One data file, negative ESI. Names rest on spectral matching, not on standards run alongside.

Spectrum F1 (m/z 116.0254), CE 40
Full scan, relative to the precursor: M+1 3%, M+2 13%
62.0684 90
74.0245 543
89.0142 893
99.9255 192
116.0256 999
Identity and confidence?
Ion C6H2N3-, likely [M-H]- of C6H3N3; structure open. Retention 10.0 min.
Structure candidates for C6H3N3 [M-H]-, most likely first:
  prop-1-ene-1,1,3-tricarbonitrile, N#CCC=C(C#N)C#N 10%
  1H-pyrrole-3,4-dicarbonitrile, N#Cc1c[nH]cc1C#N 4%
  1H-pyrrole-2,3-dicarbonitrile, N#Cc1cc[nH]c1C#N 3%
  none of these 83%

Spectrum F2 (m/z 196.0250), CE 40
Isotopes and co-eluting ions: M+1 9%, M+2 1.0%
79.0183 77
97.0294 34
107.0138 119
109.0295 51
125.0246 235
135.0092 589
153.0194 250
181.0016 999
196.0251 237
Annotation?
Composition C8H6NO5-; not identified further. Retention 10.3 min.
Peaks:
  79.0183 C5H3O-
  109.0295 C6H5O2-
  125.0246 C6H5O3-
  153.0194 C7H5O4-
  196.0251 C8H6NO5- precursor

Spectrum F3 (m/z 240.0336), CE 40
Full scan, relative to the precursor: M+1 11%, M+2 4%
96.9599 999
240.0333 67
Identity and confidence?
Ion C10H10NO4S-, likely [M-H]- of C10H11NO4S; structure open. Class: Indoles and derivatives. Retention 9.2 min.
Peaks:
  96.9599 HO4S-
  240.0333 C10H10NO4S- precursor
Structure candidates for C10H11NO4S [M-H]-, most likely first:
  O=S(=O)(O)OCCc1c[nH]c2ccccc12 (in silico) 11%
  O=S(=O)(O)OCCc1cc2ccccc2[nH]1 (in silico) 5%
  none of these 84%

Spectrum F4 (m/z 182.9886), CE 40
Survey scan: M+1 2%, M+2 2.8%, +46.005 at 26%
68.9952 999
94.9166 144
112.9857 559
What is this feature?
Composition C3HF6O2-; not identified further. Class: Organooxygen compounds. Retention 8.7 min.
Peaks:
  68.9952 CF3-
  112.9857 C2F3O2-

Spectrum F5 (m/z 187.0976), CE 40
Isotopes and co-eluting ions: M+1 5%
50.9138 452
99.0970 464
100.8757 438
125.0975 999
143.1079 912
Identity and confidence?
Composition C9H15O4-; not identified further. Retention 10.2 min.
Peaks:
  125.0975 C8H13O-
  143.1079 C8H15O2-

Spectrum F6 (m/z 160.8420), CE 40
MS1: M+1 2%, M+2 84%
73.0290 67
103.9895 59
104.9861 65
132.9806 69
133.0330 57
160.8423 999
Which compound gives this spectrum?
No annotation. Retention 10.4 min.

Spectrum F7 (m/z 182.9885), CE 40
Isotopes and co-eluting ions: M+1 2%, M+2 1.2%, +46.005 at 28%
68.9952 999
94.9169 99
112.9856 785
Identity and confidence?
Composition C3HF6O2-; not identified further. Class: Organooxygen compounds. Retention 9.5 min.
Peaks:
  68.9952 CF3-
  112.9856 C2F3O2-

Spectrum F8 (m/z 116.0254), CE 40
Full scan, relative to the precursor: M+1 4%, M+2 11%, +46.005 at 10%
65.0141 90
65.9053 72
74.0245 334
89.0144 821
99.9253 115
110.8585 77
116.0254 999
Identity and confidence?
Ion C6H2N3-, likely [M-H]- of C6H3N3; structure open. Retention 10.3 min.
Structure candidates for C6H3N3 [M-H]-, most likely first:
  prop-1-ene-1,1,3-tricarbonitrile, N#CCC=C(C#N)C#N 11%
  1H-pyrrole-3,4-dicarbonitrile, N#Cc1c[nH]cc1C#N 4%
  1H-pyrrole-2,3-dicarbonitrile, N#Cc1cc[nH]c1C#N 3%
  none of these 82%

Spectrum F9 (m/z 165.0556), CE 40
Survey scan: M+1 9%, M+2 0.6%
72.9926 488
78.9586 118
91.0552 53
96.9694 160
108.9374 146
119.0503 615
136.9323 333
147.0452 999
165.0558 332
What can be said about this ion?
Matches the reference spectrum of 3-phenyllactic acid. Formula C9H10O3, ion [M-H]-, structure O=C(O)C(O)Cc1ccccc1. No standard was run, so an isomer is possible. Retention 8.8 min.
Peaks:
  72.9926 C2HO3-
  91.0552 C7H7- (*Cc1ccccc1)
  119.0503 C8H7O-
  147.0452 C9H7O2-
  165.0558 C9H9O3- precursor

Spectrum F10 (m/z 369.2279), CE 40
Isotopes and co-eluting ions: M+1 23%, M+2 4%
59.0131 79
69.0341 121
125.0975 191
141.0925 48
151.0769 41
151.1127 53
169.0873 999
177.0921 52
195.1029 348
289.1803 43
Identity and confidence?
Putatively TXB2 (C20H34O6, [M-H]-): CCCCCC(O)C=CC1OC(O)CC(O)C1CC=CCCCC(=O)O. Retention 10.4 min.
Peaks:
  59.0131 C2H3O2- acetate or sugar cross-ring ion
  69.0341 C4H5O-
  125.0975 C8H13O- (*C=CC(O)CCCCC)
  141.0925 C8H13O2-
  151.0769 C9H11O2-
  151.1127 C10H15O-
  169.0873 C9H13O3-
  177.0921 C11H13O2-
  195.1029 C11H15O3-
  289.1803 C18H25O3-

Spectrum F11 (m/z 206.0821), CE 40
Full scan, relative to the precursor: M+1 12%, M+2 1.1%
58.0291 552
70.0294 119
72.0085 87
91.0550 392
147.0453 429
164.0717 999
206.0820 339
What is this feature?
C11H13NO3, seen as [M-H]-. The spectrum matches N-acetylphenylalanine, CC(=O)NC(Cc1ccccc1)C(=O)O (MSI level 2). Class: Organic acids and derivatives > Carboxylic acids and derivatives. Retention 8.8 min.
Peaks:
  58.0291 C2H4NO-
  70.0294 C3H4NO-
  72.0085 C2H2NO2-
  91.0550 C7H7- (*Cc1ccccc1)
  147.0453 C9H7O2- (*C(Cc1ccccc1)C(=O)O)
  164.0717 C9H10NO2-
  206.0820 C11H12NO3- precursor

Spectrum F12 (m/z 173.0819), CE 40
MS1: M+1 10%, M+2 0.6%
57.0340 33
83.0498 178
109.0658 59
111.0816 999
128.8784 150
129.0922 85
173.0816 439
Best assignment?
[M-H]- of Suberic acid (C8H14O4); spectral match. O=C(O)CCCCCCC(=O)O. Class: Lipids and lipid-like molecules / Fatty Acyls. Retention 8.6 min.
Peaks:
  57.0340 C3H5O-
  83.0498 C5H7O-
  109.0658 C7H9O-
  111.0816 C7H11O-
  129.0922 C7H13O2-
  173.0816 C8H13O4- precursor

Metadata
Sample origin: Canis lupus familiaris
Mass spectrometer: Thermo Q Exactive Orbitrap
Material: serum
Sample: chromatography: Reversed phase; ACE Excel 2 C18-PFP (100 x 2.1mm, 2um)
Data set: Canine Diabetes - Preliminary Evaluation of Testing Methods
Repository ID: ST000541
